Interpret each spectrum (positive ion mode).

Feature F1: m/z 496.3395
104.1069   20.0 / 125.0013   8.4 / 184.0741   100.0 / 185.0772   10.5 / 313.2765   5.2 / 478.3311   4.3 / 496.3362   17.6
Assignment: Assigned ions: 478.3311 C24H49NO6P+, 125.0013 C2H6O4P+, 104.1069 C5H14NO+. Fragments are those of a lysophosphatidylcholine. Mass fits LPC 16:0, C24H50NO7P, as [M+H]+. Elutes at 452 s.

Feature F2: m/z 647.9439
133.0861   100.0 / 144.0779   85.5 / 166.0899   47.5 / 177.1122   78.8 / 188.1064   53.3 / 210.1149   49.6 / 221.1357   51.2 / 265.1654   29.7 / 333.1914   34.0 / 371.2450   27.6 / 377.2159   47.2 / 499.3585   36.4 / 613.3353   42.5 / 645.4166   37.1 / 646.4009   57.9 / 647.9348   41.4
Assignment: No annotation. Elutes at 589 s.

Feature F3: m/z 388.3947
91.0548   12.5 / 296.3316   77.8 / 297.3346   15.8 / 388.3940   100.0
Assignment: Fragments: 296.3316 C20H42N+, 91.0548 C7H7+. N-Benzyldimethylstearyl ammonium, CCCCCCCCCCCCCCCCCC[N+](C)(C)Cc1ccccc1 or a close isomer (C27H50N, [M]+). Class: Benzene and substituted derivatives. Estimated probability 0.93. Elutes at 555 s.
Chance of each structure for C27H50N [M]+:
  N-Benzyldimethylstearyl ammonium, CCCCCCCCCCCCCCCCCC[N+](C)(C)Cc1ccccc1: 0.93
  none of these: 0.07

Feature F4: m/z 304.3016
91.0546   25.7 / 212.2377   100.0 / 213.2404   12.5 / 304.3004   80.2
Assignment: Main product ions: 212.2377 C14H30N+, 91.0546 C7H7+. Benzododecinium, CCCCCCCCCCCC[N+](C)(C)Cc1ccccc1 or a close isomer (C21H38N, [M]+). Class: Benzene and substituted derivatives. Estimated probability 0.97. Elutes at 429 s.
Chance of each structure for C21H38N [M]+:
  Benzododecinium, CCCCCCCCCCCC[N+](C)(C)Cc1ccccc1: 0.97
  none of these: 0.03

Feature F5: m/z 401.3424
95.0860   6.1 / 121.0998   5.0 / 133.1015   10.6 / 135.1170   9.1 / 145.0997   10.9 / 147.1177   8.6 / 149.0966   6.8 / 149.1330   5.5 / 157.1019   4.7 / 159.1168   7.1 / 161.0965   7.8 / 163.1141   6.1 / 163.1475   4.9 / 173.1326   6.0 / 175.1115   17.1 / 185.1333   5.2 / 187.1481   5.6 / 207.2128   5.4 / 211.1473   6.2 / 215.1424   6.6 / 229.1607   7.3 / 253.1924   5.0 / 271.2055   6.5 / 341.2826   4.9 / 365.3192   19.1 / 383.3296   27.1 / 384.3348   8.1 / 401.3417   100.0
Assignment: Assigned ions: 383.3296 C27H43O+, 365.3192 C27H41+, 175.1115 C12H15O+. C27H45O2+; most likely C27H44O2 as [M+H]+. No structure assigned. Class: Steroids and steroid derivatives. Estimated probability 0.91. Elutes at 639 s.
Chance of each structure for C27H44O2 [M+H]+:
  7-Oxocholesterol, CC(C)CCCC(C)C1CCC2C3C(=O)C=C4CC(O)CCC4(C)C3CCC12C: 0.27
  CC(C)CCCC(C)C1CCC2C3C(=O)C4OC45CCCCC5(C)C3CCC12C: 0.10
  CC1=C(C=CC2=CCCC3(C)C2CCC3C(C)CCCC(C)C)CC(O)CC1O: 0.08
  5alpha-Cholestane-3,6-dione, CC(C)CCCC(C)C1CCC2C3CC(=O)C4CC(=O)CCC4(C)C3CCC12C: 0.07
  none of these: 0.48

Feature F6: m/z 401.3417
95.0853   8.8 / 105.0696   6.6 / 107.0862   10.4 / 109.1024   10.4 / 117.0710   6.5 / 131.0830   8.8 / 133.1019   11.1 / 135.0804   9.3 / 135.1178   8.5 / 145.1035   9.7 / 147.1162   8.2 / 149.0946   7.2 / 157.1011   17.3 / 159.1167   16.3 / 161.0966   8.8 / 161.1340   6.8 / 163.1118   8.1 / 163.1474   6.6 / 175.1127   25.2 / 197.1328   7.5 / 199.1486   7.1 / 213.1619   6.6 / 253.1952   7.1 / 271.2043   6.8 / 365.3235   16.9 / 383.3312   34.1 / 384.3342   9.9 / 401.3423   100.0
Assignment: Fragment formulas: 383.3312 C27H43O+, 365.3235 C27H41+, 175.1127 C12H15O+, 157.1011 C12H13+. C27H45O2+; most likely C27H44O2 as [M+H]+. No structure assigned. Class: Steroids and steroid derivatives. Estimated probability 0.86. Elutes at 641 s.
Chance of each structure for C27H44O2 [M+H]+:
  7-Oxocholesterol, CC(C)CCCC(C)C1CCC2C3C(=O)C=C4CC(O)CCC4(C)C3CCC12C: 0.43
  alfacalcidol, C=C1C(=CC=C2CCCC3(C)C2CCC3C(C)CCCC(C)C)CC(O)CC1O: 0.11
  CC(C)CCCC(C)C1CCC2C3C(C=O)=C4CC(O)CCC4(C)C3CCC12C: 0.05
  Cholesta-5,7-diene-1,3-diol, CC(C)CCCC(C)C1CCC2C3=CC=C4CC(O)CC(O)C4(C)C3CCC21C: 0.05
  CC(C)CCCC(C)C1CC(O)C2C3CC=C4CC(=O)CCC4(C)C3CCC12C: 0.05
  none of these: 0.31

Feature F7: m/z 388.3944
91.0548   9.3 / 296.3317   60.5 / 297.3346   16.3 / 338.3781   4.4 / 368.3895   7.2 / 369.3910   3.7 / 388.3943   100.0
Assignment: Main product ions: 296.3317 C20H42N+, 91.0548 C7H7+. N-Benzyldimethylstearyl ammonium, CCCCCCCCCCCCCCCCCC[N+](C)(C)Cc1ccccc1 or a close isomer (C27H50N, [M]+). Class: Benzene and substituted derivatives. Estimated probability 0.99. Elutes at 549 s.
Chance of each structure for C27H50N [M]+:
  N-Benzyldimethylstearyl ammonium, CCCCCCCCCCCCCCCCCC[N+](C)(C)Cc1ccccc1: 0.99
  none of these: 0.01

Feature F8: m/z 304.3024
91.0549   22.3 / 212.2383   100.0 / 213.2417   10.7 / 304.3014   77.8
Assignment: Assigned ions: 212.2383 C14H30N+, 91.0549 C7H7+. Benzododecinium, CCCCCCCCCCCC[N+](C)(C)Cc1ccccc1 or a close isomer (C21H38N, [M]+). Class: Benzene and substituted derivatives. Estimated probability 0.97. Elutes at 426 s.
Chance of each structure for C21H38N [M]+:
  Benzododecinium, CCCCCCCCCCCC[N+](C)(C)Cc1ccccc1: 0.97
  none of these: 0.03

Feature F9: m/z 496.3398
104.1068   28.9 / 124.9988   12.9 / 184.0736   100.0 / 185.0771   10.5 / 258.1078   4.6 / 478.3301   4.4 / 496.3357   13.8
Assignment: Fragments are those of a lysophosphatidylcholine. Mass fits LPC 16:0, C24H50NO7P, as [M+H]+. Elutes at 455 s.

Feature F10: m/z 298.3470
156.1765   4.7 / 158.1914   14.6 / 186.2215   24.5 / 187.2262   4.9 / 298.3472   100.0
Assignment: Main product ions: 186.2215 C12H28N+, 158.1914 C10H24N+, 156.1765 C10H22N+. Composition C20H44N+; not identified further. Class: Organonitrogen compounds. Estimated probability 1.00. Elutes at 454 s.

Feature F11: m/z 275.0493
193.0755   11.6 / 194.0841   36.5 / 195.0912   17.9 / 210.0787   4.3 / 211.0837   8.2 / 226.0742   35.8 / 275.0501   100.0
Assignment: Losses: O3S (sulfur trioxide) to 195.0912. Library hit: Ensulizole; C13H10N2O3S; [M+H]+; c1(-c2ccccc2)nc2cc(S(=O)(=O)O)ccc2[nH]1. (Organoheterocyclic compounds / Benzimidazoles). Elutes at 104 s.

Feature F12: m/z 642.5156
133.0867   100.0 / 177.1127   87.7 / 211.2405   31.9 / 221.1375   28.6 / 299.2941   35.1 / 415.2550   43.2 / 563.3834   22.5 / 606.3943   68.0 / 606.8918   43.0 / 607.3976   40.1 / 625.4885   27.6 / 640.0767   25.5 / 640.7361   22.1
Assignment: C33H72NO10+; most likely C33H68O10 as [M+NH4]+. No structure assigned. Class: Organooxygen compounds. Estimated probability 0.90. Elutes at 591 s.
Chance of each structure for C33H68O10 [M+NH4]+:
  CCCCCCCCCCCCCCCOCCOCCOCCOCCOCCOCCOCCOCCOCCO: 0.30
  none of these: 0.70

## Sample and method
Organism listed for the study: Homo sapiens
Mass spectrometer: maXis
Preparation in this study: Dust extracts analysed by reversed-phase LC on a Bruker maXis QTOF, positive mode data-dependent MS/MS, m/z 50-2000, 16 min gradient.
Health: no asthma
Material: child mattress dust
Dataset: Mattress Dust
MassIVE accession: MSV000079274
